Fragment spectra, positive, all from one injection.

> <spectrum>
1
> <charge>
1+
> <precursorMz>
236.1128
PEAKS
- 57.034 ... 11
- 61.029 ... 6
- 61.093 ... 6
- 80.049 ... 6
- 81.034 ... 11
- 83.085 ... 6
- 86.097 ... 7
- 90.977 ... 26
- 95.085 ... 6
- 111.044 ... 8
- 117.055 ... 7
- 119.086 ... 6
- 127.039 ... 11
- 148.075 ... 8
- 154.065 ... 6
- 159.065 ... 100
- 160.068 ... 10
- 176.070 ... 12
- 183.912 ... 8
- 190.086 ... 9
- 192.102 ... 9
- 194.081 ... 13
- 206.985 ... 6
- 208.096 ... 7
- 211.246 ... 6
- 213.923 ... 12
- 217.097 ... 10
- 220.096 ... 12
Composition C9H18NO6+; not identified further. Confidence 0.97. Eluted at 1.9 min.
Peak assignments: 159.065: C7H11O4+ (C2H7NO2 lost); 127.039: C6H7O3+; 117.055: C5H9O3+; 111.044: C6H7O2+; 95.085: C7H11+; 86.097: C5H12N+; 83.085: C6H11+; 81.034: C5H5O+; 80.049: C5H6N+; 61.029: C2H5O2+; 57.034: C3H5O+
Structure candidates for C9H14O6 [M+NH4]+, most likely first: triacetin, CC(=O)OCC(COC(C)=O)OC(C)=O, p=21%; not listed, p=79%

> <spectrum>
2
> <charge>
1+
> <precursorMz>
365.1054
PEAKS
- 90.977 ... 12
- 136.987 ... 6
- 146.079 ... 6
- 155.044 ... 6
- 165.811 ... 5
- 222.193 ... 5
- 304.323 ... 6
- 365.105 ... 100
Unknown. Eluted at 2.4 min.

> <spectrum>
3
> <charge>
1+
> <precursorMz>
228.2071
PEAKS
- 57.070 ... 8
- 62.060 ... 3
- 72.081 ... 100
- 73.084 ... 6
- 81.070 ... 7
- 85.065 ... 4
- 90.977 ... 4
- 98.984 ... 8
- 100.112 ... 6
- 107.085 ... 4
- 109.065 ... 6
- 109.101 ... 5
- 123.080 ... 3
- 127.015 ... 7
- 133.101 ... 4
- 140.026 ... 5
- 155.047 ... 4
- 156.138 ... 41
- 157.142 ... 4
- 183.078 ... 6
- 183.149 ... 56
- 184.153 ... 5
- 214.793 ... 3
Composition C12H26N3O+; not identified further. Confidence 0.92. Eluted at 2.9 min.
Peak assignments: 183.149: C10H19N2O+ (C2H7N lost); 156.138: C9H18NO+ (C3H8N2 lost); 109.101: C8H13+; 109.065: C7H9O+; 100.112: C6H14N+; 81.070: C6H9+; 72.081: C4H10N+; 57.070: C4H9+

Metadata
Species: Homo sapiens
MS platform: Q Exactive
Material: human milk
Accession: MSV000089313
